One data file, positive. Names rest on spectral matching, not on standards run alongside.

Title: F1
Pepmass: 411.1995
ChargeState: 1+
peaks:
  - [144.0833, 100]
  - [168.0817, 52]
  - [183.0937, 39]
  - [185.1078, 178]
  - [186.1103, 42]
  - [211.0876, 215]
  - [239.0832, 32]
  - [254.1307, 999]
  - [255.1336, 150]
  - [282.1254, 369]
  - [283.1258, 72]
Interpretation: [M+H]+ of C22H26N4O4; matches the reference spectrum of CC(C(=O)NCC1CCCO1)N1C(=O)N2CCc3c([nH]c4ccccc34)C2(C)C1=O. A positional isomer or stereoisomer could give the same spectrum. Eluted at 4.7 min.
Fragment ions: 168.0817 C12H10N+; 183.0937 C12H11N2+; 185.1078 C12H13N2+; 211.0876 C13H11N2O+; 239.0832 C14H11N2O2+; 254.1307 C15H16N3O+

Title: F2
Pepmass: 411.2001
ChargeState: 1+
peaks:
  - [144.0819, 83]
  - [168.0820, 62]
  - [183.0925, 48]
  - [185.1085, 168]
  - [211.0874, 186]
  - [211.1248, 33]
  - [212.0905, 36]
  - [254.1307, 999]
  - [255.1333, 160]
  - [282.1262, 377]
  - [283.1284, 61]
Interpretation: Level 2: C22H26N4O4 | [M+H]+ | CC(C(=O)NCC1CCCO1)N1C(=O)N2CCc3c([nH]c4ccccc34)C2(C)C1=O Isomers are not excluded. Eluted at 4.7 min.
Fragment ions: 144.0819 C10H10N+; 168.0820 C12H10N+; 183.0925 C12H11N2+; 185.1085 C12H13N2+; 211.0874 C13H11N2O+; 211.1248 C14H15N2+; 254.1307 C15H16N3O+

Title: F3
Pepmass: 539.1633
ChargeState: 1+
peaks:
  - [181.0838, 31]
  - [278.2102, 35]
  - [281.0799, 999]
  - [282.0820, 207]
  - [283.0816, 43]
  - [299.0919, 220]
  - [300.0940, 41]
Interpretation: The ion is C30H28NaO8+. Estimated probability 0.99. Eluted at 5.4 min.

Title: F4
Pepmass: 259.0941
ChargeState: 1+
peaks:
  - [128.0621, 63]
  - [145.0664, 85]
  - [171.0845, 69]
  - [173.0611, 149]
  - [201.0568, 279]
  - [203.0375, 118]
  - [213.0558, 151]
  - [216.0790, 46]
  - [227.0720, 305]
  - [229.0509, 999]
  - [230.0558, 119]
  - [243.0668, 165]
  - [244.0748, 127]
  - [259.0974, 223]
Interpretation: [M+H]+ of Xanthoxyletin (C15H14O4); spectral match. COc1c2c(cc3oc(=O)ccc13)OC(C)(C)C=C2 Isomers are not excluded. Eluted at 5.3 min.
Fragment ions: 145.0664 C10H9O+; 173.0611 C11H9O2+; 201.0568 C12H9O3+; 213.0558 C13H9O3+; 227.0720 C14H11O3+; 229.0509 C13H9O4+; 243.0668 C14H11O4+; 259.0974 C15H15O4+ (precursor)

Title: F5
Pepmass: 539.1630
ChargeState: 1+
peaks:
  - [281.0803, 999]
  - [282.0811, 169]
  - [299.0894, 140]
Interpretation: The ion is C30H28NaO8+. Estimated probability 0.99. Eluted at 5.4 min.
Possible structures for C15H14O4 [2M+Na]+ (probability): Xanthoxyletin, COc1c2c(cc3oc(=O)ccc13)OC(C)(C)C=C2 0.19; Luvangetin, COc1c2c(cc3ccc(=O)oc13)C=CC(C)(C)O2 0.08; Yangonin, COc1ccc(C=Cc2cc(OC)cc(=O)o2)cc1 0.06; 5-Methoxyseselin, COc1cc2c(c3oc(=O)ccc13)C=CC(C)(C)O2 0.05; not listed 0.62

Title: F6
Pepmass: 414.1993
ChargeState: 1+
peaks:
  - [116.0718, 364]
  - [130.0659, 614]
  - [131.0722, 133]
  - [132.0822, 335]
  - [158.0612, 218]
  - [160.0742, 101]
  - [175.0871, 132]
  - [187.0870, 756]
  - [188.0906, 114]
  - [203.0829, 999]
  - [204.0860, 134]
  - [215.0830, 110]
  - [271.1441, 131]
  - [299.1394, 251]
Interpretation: The ion is C22H28N3O5+. Estimated probability 1.00. Eluted at 4.4 min.
Fragment ions: 116.0718 C5H10NO2+; 130.0659 C9H8N+; 132.0822 C9H10N+; 158.0612 C10H8NO+; 175.0871 C10H11N2O+; 187.0870 C11H11N2O+; 203.0829 C11H11N2O2+; 215.0830 C12H11N2O2+; 271.1441 C16H19N2O2+; 299.1394 C17H19N2O3+

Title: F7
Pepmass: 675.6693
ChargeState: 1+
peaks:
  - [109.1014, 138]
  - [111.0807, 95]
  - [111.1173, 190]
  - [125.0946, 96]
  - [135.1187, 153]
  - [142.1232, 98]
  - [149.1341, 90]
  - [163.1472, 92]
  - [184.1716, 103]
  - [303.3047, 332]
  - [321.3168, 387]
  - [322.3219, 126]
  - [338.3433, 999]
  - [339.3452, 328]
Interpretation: The ion is C44H87N2O2+. Estimated probability 0.90. Eluted at 8.3 min.
Fragment ions: 109.1014 C8H13+; 111.0807 C7H11O+; 111.1173 C8H15+; 125.0946 C8H13O+; 135.1187 C10H15+; 142.1232 C8H16NO+; 149.1341 C11H17+; 163.1472 C12H19+; 184.1716 C11H22NO+; 321.3168 C22H41O+; 338.3433 C22H44NO+

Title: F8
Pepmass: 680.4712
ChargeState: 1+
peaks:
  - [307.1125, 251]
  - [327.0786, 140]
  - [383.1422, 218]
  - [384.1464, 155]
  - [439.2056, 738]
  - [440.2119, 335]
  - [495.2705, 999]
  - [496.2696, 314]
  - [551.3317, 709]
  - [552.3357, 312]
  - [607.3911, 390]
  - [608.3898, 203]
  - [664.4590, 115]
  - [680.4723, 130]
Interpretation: The ion is C42H67NO4P+. Estimated probability 0.94. Eluted at 8.5 min.
Fragment ions: 383.1422 C22H24O4P+; 439.2056 C26H32O4P+; 495.2705 C30H40O4P+; 551.3317 C34H48O4P+; 607.3911 C38H56O4P+; 608.3898 C37H55NO4P+

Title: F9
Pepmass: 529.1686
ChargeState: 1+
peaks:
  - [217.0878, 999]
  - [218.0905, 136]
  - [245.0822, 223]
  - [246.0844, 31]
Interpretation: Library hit: CCC(NC(=O)Cc1c(C)c2ccc(OC)c(C)c2oc1=O)C(=O)NC(Cc1ccc(Cl)cc1)C(=O)O; C27H29ClN2O7; [M+H]+. Eluted at 5.1 min.
Fragment ions: 217.0878 C13H13O3+ from *Cc1c(C)c2ccc(OC)c(C)c2oc1=O

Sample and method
Acquired on: maXis
Material: natural product library compound MLS001049144
Run type: standard
Method: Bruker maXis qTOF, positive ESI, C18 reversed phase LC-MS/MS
Dataset: NIH Natural Products Library
Repository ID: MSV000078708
